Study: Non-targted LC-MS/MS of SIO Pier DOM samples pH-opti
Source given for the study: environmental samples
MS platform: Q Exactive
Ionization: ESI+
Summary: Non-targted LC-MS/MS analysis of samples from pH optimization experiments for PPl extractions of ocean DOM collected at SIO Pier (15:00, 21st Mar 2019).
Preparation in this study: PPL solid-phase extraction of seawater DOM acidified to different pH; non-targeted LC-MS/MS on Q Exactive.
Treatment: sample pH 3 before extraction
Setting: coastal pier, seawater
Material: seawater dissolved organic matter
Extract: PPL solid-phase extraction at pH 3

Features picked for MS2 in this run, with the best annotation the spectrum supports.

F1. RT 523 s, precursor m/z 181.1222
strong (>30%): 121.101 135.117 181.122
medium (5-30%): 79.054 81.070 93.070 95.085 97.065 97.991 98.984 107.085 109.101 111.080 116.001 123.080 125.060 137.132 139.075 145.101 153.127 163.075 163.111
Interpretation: Formula C11H16O2, ion [M+H]+. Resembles Dihydroactinidiolide (CC1(C)CCCC2(C)OC(=O)C=C12) but not peak for peak; possibly an isomer. Compound class: Benzofurans.

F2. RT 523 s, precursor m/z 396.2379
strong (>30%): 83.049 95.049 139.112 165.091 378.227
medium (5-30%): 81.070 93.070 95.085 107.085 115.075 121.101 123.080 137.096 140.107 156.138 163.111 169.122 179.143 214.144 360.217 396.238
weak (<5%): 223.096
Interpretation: The ion is C21H34NO6+.

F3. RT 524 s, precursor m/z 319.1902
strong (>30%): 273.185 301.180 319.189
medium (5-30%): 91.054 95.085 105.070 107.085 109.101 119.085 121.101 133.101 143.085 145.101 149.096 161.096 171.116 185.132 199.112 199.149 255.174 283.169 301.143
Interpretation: Level 3: related to the [M+H]+ ion of 3,8,12,16-tetramethyl-7,18-dioxatricyclo[13.3.0.06,8]octadeca-2,11,15-trien-17-one, CC1=CCCC2(C)OC2CCC(C)=CC2OC(=O)C(C)=C2CC1, with +O -CH2 (+1.9793 Da). 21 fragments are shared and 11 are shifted. Formula C19H26O4, [M+H]+. The link is tentative.

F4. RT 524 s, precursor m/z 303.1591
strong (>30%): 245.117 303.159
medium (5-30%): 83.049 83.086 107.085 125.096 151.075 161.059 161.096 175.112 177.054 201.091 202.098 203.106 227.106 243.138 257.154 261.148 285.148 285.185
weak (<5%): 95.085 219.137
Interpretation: The ion is C18H23O4+.

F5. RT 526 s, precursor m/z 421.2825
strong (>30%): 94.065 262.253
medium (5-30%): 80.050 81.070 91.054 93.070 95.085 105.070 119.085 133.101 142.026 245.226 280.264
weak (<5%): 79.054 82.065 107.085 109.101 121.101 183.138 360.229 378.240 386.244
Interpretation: Likely formula C20H41N2O5P ([M+H]+, ion C20H42N2O5P+). Class: Organic phosphoric acids and derivatives.
Structure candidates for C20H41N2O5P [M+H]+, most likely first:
  CCCCCCCCCC=CCCC=CC(O)C(N)COP(=O)(O)OCCN (in silico): 16%
  not listed: 84%

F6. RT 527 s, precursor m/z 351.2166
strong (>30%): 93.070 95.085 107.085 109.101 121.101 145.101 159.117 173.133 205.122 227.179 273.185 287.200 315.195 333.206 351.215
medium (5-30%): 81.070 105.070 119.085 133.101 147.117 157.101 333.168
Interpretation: The ion is C20H31O5+.

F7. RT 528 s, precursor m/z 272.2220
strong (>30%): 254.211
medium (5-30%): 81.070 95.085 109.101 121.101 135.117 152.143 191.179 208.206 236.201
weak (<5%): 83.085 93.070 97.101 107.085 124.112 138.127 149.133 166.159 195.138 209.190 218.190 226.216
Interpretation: Likely formula C15H29NO3 ([M+H]+, ion C15H30NO3+).
Structure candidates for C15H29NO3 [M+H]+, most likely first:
  15-amino-15-oxopentadecanoic acid, NC(=O)CCCCCCCCCCCCCC(=O)O (in silico): 16%
  not listed: 84%

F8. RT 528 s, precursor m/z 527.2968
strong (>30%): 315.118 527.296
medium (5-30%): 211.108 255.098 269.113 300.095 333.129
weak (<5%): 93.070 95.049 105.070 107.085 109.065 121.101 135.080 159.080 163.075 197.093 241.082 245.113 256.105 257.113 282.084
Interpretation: Unassigned.

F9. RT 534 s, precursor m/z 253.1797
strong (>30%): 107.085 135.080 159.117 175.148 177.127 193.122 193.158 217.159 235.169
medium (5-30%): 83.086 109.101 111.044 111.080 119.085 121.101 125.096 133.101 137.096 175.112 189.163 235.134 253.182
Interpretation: Likely formula C15H24O3 ([M+H]+, ion C15H25O3+).

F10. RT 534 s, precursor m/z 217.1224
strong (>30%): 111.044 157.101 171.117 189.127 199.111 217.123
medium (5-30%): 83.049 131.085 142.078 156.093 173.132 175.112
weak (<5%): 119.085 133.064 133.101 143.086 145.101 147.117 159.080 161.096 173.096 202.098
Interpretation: The ion is C14H17O2+.

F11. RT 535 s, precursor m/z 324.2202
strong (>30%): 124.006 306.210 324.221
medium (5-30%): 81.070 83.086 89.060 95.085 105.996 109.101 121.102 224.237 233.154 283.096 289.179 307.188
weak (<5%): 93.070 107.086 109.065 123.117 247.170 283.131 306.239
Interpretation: Likely formula C15H33NO4S ([M+H]+, ion C15H34NO4S+). Class: Organic sulfonic acids and derivatives.
Structure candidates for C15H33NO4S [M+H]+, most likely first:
  CCCCCCCCCCCCC(O)C(N)CS(=O)(=O)O (in silico): 13%
  CC(C)CCCCCCCCCC(O)C(N)CS(=O)(=O)O (in silico): 3%
  not listed: 84%

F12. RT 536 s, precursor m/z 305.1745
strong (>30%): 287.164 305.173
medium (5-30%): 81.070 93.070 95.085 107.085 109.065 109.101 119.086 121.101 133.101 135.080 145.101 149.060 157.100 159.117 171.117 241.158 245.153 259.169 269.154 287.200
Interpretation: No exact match. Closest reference: parthenolide, C=C1C(=O)OC2C1CCC(C)=CCCC1(C)OC21 ([M+H]+ 249.1485), shifted by +56.0262 (+C3H4O). 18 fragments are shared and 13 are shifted. Ion C18H25O4+, neutral C18H24O4. The formula is firmer than the structure.

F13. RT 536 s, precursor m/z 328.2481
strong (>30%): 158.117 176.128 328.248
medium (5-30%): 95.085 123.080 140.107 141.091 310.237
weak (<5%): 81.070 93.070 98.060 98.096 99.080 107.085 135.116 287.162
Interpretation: [M+H]+ of C18H33NO4; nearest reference CC(C)CC1NC(=O)CCCCCCCC(C)OC(=O)CC1O, or a close isomer.

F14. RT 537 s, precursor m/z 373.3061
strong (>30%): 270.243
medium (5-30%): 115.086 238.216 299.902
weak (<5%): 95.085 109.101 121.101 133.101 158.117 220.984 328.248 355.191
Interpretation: Tentative composition C20H41N2O4+.

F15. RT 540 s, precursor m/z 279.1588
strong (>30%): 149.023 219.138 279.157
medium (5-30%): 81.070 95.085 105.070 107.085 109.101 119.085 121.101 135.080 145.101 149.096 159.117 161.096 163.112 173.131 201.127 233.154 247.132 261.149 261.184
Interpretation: Unknown.

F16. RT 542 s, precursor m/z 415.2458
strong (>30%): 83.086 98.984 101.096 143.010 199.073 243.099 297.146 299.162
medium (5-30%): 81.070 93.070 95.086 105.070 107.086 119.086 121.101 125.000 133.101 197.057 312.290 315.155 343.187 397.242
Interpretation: Level 3: C18H39O8P | [M+H]+ | CCCCOCCOP(=O)(OCCOCCCC)OCCOCCC(C)O or isomer

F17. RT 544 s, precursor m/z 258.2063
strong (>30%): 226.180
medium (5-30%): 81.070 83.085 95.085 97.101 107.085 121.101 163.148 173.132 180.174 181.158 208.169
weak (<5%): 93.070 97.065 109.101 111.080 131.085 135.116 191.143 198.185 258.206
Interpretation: The ion is C14H28NO3+. Class: Fatty Acyls.

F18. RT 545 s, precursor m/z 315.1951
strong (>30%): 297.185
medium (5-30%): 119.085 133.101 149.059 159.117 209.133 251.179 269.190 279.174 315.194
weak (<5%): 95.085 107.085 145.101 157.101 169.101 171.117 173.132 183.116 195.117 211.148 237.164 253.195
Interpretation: The ion is C20H27O3+.

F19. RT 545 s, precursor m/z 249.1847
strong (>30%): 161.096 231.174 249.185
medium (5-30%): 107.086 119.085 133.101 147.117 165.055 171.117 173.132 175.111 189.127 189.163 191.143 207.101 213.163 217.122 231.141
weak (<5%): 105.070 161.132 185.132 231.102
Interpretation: Likely formula C16H24O2 ([M+H]+, ion C16H25O2+).

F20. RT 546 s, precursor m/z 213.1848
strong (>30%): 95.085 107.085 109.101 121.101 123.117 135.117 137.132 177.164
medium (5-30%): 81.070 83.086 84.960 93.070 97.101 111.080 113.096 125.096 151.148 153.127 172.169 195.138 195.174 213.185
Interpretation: Likely formula C13H24O2 ([M+H]+, ion C13H25O2+).

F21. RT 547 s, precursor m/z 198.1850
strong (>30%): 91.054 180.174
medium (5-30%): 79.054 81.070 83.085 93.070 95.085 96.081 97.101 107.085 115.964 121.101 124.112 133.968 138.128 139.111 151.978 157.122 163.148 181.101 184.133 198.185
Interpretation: The ion is C12H24NO+.

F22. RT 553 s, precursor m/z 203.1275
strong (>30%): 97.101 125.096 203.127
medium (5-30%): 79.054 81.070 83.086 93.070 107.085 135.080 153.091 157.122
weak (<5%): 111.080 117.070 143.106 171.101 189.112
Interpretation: The ion is C10H19O4+. Possibly formed in the source.

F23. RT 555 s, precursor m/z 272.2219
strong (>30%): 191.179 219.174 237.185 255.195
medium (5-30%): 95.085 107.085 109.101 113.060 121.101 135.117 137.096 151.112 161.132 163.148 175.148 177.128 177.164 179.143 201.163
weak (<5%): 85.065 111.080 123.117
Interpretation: Likely formula C15H26O3 ([M+NH4]+, ion C15H30NO3+).

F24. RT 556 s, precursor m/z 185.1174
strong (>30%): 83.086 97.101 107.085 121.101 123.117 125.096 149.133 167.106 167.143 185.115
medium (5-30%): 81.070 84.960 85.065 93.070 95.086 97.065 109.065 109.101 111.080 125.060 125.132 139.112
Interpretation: No confident match or formula.

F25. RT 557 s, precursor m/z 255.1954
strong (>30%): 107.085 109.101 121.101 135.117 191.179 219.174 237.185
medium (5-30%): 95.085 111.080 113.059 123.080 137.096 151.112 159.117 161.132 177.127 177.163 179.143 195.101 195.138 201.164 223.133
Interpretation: The ion is C15H27O3+.
